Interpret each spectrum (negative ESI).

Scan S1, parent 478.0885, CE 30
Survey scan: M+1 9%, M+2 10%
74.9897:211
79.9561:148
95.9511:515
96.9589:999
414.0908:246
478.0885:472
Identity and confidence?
[M-H]-, C15H29NO10S3, C[S+]([O-])CCCCCCCC(=NOS(=O)(=O)O)SC1OC(CO)C(O)C(O)C1O, Glucoibarin [level 2]. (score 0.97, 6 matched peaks). Retention 413 s.
Peak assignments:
478.0885: C15H28NO10S3- precursor
96.9589: HO4S- hydrogen sulfate
74.9897: C2H3OS-

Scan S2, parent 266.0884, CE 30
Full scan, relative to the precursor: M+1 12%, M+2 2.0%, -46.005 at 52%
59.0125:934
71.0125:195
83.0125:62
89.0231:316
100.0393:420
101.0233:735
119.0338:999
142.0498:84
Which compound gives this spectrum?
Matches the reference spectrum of N-acetylglucosamine. Formula C8H15NO6, ion [M+HCOO]-, structure C(O)C1OC(O)C(N=C(C)O)C(O)C1O. The isomer N-Acetyl-D-Mannosamine (CC(O)=NC(C=O)C(O)C(O)C(O)CO) fits about as well. (Organooxygen compounds). Retention 425 s.
Peak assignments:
142.0498: C6H8NO3- (loss of C3H8O5)
119.0338: C4H7O4- (loss of C5H9NO4)
101.0233: C4H5O3- (loss of C5H11NO5)
100.0393: C4H6NO2- (loss of C5H10O6)
89.0231: C3H5O3- (loss of C6H11NO5)
83.0125: C4H3O2- (loss of C5H13NO6)
71.0125: C3H3O2- (loss of C6H13NO6)
59.0125: C2H3O2-

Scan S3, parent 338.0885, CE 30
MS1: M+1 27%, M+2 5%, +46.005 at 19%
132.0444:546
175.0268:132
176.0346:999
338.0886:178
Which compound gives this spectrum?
C15H16NO8-; most likely C15H17NO8 as [M-H]-. No structure assigned. Retention 374 s.
Peak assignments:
338.0886: C15H16NO8- precursor
176.0346: C9H6NO3- (loss of C6H10O5)
175.0268: C9H5NO3-•
132.0444: C8H6NO-

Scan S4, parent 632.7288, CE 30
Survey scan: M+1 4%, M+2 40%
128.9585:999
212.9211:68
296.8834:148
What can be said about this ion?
No annotation. Retention 406 s.

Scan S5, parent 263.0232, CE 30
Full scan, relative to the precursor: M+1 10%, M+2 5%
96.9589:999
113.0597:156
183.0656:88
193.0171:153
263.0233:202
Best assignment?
C9H11O7S-; most likely C9H12O7S as [M-H]-. No structure assigned. Retention 396 s.
Peak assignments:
263.0233: C9H11O7S- precursor
193.0171: C6H9O5S- (loss of C3H2O2)
183.0656: C9H11O4- (loss of SO3)
113.0597: C6H9O2- (loss of C3H2O5S)
96.9589: HO4S- (loss of C9H10O3)

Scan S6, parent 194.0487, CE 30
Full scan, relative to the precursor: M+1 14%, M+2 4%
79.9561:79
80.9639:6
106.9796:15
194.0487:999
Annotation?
MES, O=S(=O)(O)CCN1CCOCC1; C6H13NO4S, [M-H]-. No standard was run. Retention 374 s.
Structure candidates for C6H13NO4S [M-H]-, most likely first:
0.91 MES, O=S(=O)(O)CCN1CCOCC1
0.09 none of these
Peak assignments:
194.0487: C6H12NO4S- precursor
106.9796: C2H3O3S- (loss of C4H9NO)
80.9639: HO3S- (loss of C6H11NO)

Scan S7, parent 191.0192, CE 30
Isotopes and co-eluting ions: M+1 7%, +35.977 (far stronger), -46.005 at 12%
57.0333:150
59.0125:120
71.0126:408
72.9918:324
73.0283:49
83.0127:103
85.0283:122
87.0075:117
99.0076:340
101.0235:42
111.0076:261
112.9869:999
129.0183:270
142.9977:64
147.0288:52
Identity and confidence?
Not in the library, but it fragments like Glucono-1,5-lactone (O=C1OC(CO)C(O)C(O)C1O) offset by +13.9793 = +O -H2. (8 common, 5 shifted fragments) Formula C6H8O7, [M-H]-. The link is tentative. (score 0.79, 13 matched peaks). Retention 396 s.
Peak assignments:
142.9977: C5H3O5- (loss of CH4O2)
129.0183: C5H5O4- (loss of CH2O3)
112.9869: C4HO4- (loss of C2H6O3)
111.0076: C5H3O3- (loss of CH4O4)
101.0235: C4H5O3- (loss of C2H2O4)
99.0076: C4H3O3- (loss of C2H4O4)
87.0075: C3H3O3- (loss of C3H4O4)
85.0283: C4H5O2- (loss of C2H2O5)
83.0127: C4H3O2- (loss of C2H4O5)
72.9918: C2HO3- (loss of C4H6O4)
71.0126: C3H3O2- (loss of C3H4O5)
59.0125: C2H3O2- (loss of C4H4O5)
57.0333: C3H5O- (loss of C3H2O6)

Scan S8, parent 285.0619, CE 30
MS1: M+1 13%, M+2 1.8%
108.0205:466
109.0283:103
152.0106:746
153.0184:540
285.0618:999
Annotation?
No annotation. Retention 403 s.

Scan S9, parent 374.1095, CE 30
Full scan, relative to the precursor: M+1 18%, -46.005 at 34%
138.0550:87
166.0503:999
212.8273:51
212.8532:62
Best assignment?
The ion is C15H20NO10-. Retention 380 s.
Peak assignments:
166.0503: C8H8NO3-
138.0550: C7H8NO2-

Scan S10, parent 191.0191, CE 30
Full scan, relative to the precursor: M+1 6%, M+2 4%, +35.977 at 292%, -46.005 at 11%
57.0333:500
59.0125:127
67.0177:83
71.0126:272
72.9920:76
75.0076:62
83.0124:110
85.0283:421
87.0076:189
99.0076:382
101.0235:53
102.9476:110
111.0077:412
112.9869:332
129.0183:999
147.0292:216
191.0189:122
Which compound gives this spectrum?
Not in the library, but it fragments like Glucuronolactone (O=C1OC(C(=O)CO)C(O)C1O) offset by +15.9949 = +O. 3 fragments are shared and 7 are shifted. Formula C6H8O7, [M-H]-. Treat the relationship as a lead only. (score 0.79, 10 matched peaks). Retention 373 s.
Peak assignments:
191.0189: C6H7O7- precursor
129.0183: C5H5O4- (loss of CH2O3)
111.0077: C5H3O3- (loss of CH4O4)
101.0235: C4H5O3- (loss of C2H2O4)
99.0076: C4H3O3- (loss of C2H4O4)
87.0076: C3H3O3- (loss of C3H4O4)
85.0283: C4H5O2- (loss of C2H2O5)
83.0124: C4H3O2- (loss of C2H4O5)
75.0076: C2H3O3- (loss of C4H4O4)
71.0126: C3H3O2- (loss of C3H4O5)
67.0177: C4H3O- (loss of C2H4O6)
59.0125: C2H3O2- (loss of C4H4O5)
57.0333: C3H5O- (loss of C3H2O6)

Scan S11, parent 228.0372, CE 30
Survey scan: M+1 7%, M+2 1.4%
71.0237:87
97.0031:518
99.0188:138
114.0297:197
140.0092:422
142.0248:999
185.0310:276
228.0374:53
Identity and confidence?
Tentative composition C6H6N5O5-. Retention 385 s.
Peak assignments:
228.0374: C6H6N5O5- precursor
185.0310: C5H5N4O4- (loss of HNCO)
142.0248: C4H4N3O3- (loss of C2H2N2O2)
140.0092: C4H2N3O3- (loss of C2H4N2O2)
114.0297: C3H4N3O2- (loss of C3H2N2O3)
99.0188: C3H3N2O2- (loss of C3H3N3O3)
97.0031: C3HN2O2- (loss of C3H5N3O3)
71.0237: C2H3N2O- (loss of C4H3N3O4)

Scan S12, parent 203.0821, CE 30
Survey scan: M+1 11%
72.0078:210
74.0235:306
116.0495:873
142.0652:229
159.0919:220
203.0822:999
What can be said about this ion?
Tryptophan, C11H12N2O2, [M-H]-, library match (level 2). SMILES NC(Cc1c[nH]c2ccccc12)C(=O)O No standard was run, so an isomer is possible. Compound class: Indoles and derivatives. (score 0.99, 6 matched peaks). Retention 405 s.
Peak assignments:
203.0822: C11H11N2O2- precursor
159.0919: C10H11N2- (loss of CO2)
142.0652: C10H8N- (loss of CH3NO2)
116.0495: C8H6N- (piece *c1c[nH]c2ccccc12)
74.0235: C2H4NO2- glycinate
72.0078: C2H2NO2- (loss of C9H9N)

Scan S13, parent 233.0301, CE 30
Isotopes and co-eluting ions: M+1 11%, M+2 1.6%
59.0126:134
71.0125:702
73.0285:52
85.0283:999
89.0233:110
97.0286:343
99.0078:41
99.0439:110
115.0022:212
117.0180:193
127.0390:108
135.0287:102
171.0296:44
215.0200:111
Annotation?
C8H9O8-; most likely C8H10O8 as [M-H]-. No structure assigned. Retention 389 s.
Peak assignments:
171.0296: C7H7O5- (loss of CH2O3)
135.0287: C4H7O5- (loss of C4H2O3)
127.0390: C6H7O3- (loss of C2H2O5)
117.0180: C4H5O4- (loss of C4H4O4)
115.0022: C4H3O4- (loss of C4H6O4)
99.0439: C5H7O2- (loss of C3H2O6)
99.0078: C4H3O3- (loss of C4H6O5)
97.0286: C5H5O2- (loss of C3H4O6)
89.0233: C3H5O3- (loss of C5H4O5)
85.0283: C4H5O2- (loss of C4H4O6)
73.0285: C3H5O2- (loss of C5H4O6)
71.0125: C3H3O2- (loss of C5H6O6)
59.0126: C2H3O2- (loss of C6H6O6)

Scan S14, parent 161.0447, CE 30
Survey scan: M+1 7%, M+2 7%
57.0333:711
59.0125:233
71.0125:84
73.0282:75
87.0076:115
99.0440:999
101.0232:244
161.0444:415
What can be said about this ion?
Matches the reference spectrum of Meglutol. Formula C6H10O5, ion [M-H]-, structure CC(O)(CC(=O)O)CC(=O)O. (Lipids and lipid-like molecules / Fatty Acyls). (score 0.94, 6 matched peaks). Retention 393 s.
Peak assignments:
161.0444: C6H9O5- precursor
101.0232: C4H5O3- (piece *C(C)(O)CC(=O)O)
99.0440: C5H7O2- (loss of CH2O3)
73.0282: C3H5O2- (loss of C3H4O3)
59.0125: C2H3O2- acetate or sugar cross-ring ion
57.0333: C3H5O- (loss of C3H4O4)

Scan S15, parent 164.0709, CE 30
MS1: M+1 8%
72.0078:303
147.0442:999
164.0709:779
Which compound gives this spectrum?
Phenylalanine, NC(Cc1ccccc1)C(=O)O; C9H11NO2, [M-H]-. No standard was run. Likely class: Carboxylic acids and derivatives. Retention 405 s.
Structure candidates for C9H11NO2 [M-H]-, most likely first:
0.97 Phenylalanine, NC(Cc1ccccc1)C(=O)O
0.03 none of these
Peak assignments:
164.0709: C9H10NO2- precursor
147.0442: C9H7O2- (loss of NH3)
72.0078: C2H2NO2- (loss of C7H8)

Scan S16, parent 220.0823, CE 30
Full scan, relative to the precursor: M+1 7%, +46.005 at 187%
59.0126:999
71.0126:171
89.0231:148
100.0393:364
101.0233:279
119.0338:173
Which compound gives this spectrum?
[M-H]-, C8H15NO6, CC(O)=NC1C(O)OC(CO)C(O)C1O, N-acetylglucosamine [level 2] The spectrum does not separate it from N-Acetyl-D-Mannosamine (CC(O)=NC(C=O)C(O)C(O)C(O)CO). Retention 422 s.
Peak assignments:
119.0338: C4H7O4- (loss of C4H7NO2)
101.0233: C4H5O3- (loss of C4H9NO3)
100.0393: C4H6NO2- (loss of C4H8O4)
89.0231: C3H5O3- (loss of C5H9NO3)
71.0126: C3H3O2- (loss of C5H11NO4)
59.0126: C2H3O2- (loss of C6H11NO4)

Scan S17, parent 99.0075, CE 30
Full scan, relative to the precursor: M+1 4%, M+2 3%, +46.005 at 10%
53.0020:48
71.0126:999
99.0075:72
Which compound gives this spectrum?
The ion is C4H3O3-. Retention 399 s.
Peak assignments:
99.0075: C4H3O3- precursor
71.0126: C3H3O2- (loss of CO)
53.0020: C3HO- (loss of CH2O2)

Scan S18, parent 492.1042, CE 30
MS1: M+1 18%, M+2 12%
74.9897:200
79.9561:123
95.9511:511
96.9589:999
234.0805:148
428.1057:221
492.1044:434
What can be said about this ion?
C16H31NO10S3, [M-H]-: (Methylsulfinyl)octyl glucosinolate or an isomer (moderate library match). CS(=O)CCCCCCCCC(=NOS(=O)(=O)O)SC1OC(CO)C(O)C(O)C1O. Compound class: Organooxygen compounds. Retention 397 s.
Peak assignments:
492.1044: C16H30NO10S3- precursor
96.9589: HO4S-
74.9897: C2H3OS-

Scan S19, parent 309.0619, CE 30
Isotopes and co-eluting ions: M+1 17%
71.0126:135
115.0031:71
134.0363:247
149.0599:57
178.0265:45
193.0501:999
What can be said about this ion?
Neutral formula C14H14O8 ([M-H]-); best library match feruloyl malate, SMILES COc1cc(C=CC(=O)OC(CC(=O)O)C(=O)O)ccc1O. Regioisomers cannot be ruled out by MS2. Belongs to Cinnamic acids and derivatives. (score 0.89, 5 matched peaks). Retention 378 s.
Peak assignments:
193.0501: C10H9O4- (piece *OC(=O)C=Cc1ccc(O)c(OC)c1)
149.0599: C9H9O2- (piece *C=Cc1ccc(O)c(OC)c1)
134.0363: C8H6O2-•
115.0031: C4H3O4- (piece *C(CC(=O)O)C(=O)O)
71.0126: C3H3O2-

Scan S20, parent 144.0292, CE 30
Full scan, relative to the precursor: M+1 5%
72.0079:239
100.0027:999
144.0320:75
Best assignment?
C5H6NO4-; most likely C5H7NO4 as [M-H]-. No structure assigned. Retention 386 s.
Peak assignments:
100.0027: C3H2NO3- (loss of C2H4O)
72.0079: C2H2NO2- (loss of C3H4O2)

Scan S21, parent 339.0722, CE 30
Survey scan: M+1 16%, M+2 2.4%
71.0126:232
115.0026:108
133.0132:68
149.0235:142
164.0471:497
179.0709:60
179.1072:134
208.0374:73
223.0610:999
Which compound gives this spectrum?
C15H16O9, seen as [M-H]-. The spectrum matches Sinapoyl malate, COc1cc(C=CC(=O)OC(CC(=O)O)C(=O)O)cc(OC)c1O (MSI level 2). A positional isomer or stereoisomer could give the same spectrum. (Cinnamic acids and derivatives). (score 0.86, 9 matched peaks). Retention 399 s.
Peak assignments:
179.0709: C10H11O3- (piece *C=Cc1cc(OC)c(O)c(OC)c1)
164.0471: C9H8O3-•
149.0235: C8H5O3- (loss of C7H10O6)
133.0132: C4H5O5- (piece *OC(CC(=O)O)C(=O)O)
115.0026: C4H3O4- (piece *C(CC(=O)O)C(=O)O)
71.0126: C3H3O2-

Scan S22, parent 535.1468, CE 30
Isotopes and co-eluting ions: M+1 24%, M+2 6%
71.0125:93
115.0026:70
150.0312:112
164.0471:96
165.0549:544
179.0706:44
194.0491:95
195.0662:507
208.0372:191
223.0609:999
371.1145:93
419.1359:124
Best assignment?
Feruloylmalate(4-O-8)Sinapylalcohol-2, COc1cc(C=CC(=O)OC(CC(=O)O)C(=O)O)ccc1OC(CO)C(O)c1cc(OC)c(O)c(OC)c1 or a close isomer (C25H28O13, [M-H]-). Likely class: Lignan glycosides. Retention 375 s.
Structure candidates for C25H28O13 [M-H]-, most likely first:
0.38 Feruloylmalate(4-O-8)Sinapylalcohol-2, COc1cc(C=CC(=O)OC(CC(=O)O)C(=O)O)ccc1OC(CO)C(O)c1cc(OC)c(O)c(OC)c1
0.07 COc1cc(C(O)C(CO)Oc2c(OC)cc(C=CC(=O)OC(CC(=O)O)C(=O)O)cc2OC)ccc1O (in silico)
0.55 none of these
Peak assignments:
223.0609: C11H11O5-
208.0372: C10H8O5-•
179.0706: C10H11O3-
165.0549: C9H9O3-
150.0312: C8H6O3-•
115.0026: C4H3O4-
71.0125: C3H3O2-

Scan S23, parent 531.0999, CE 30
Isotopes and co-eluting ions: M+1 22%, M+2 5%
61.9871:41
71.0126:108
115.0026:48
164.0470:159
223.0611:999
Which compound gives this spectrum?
No annotation. Retention 390 s.

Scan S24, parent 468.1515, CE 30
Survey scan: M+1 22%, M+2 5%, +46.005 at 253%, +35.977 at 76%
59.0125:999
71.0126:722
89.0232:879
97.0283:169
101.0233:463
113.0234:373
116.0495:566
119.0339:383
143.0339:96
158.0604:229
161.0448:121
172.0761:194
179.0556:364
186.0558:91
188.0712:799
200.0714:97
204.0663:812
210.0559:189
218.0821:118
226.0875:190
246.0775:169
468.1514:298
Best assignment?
C21H26NO11-; most likely C21H27NO11 as [M-H]-. No structure assigned. Retention 381 s.
Peak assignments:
468.1514: C21H26NO11- precursor
204.0663: C11H10NO3-
200.0714: C12H10NO2-
188.0712: C11H10NO2-
186.0558: C11H8NO2-
179.0556: C6H11O6-
172.0761: C11H10NO-
161.0448: C6H9O5-
158.0604: C10H8NO-
143.0339: C6H7O4-
119.0339: C4H7O4-
116.0495: C8H6N-
113.0234: C5H5O3-
101.0233: C4H5O3-
97.0283: C5H5O2-
89.0232: C3H5O3-
71.0126: C3H3O2-
59.0125: C2H3O2-

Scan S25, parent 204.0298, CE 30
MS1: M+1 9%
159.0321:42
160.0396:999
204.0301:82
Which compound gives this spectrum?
C10H6NO4-; most likely C10H7NO4 as [M-H]-. No structure assigned. Retention 417 s.
Peak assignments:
204.0301: C10H6NO4- precursor
160.0396: C9H6NO2- (loss of CO2)

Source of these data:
Species: Arabidopsis thaliana
Instrument: Thermo Q Exactive HF hybrid Orbitrap
Method: HILIC amide, negative mode
Material: plant tissue
Title: Arabidopsis Nit1 knockout metabolomics
Accession: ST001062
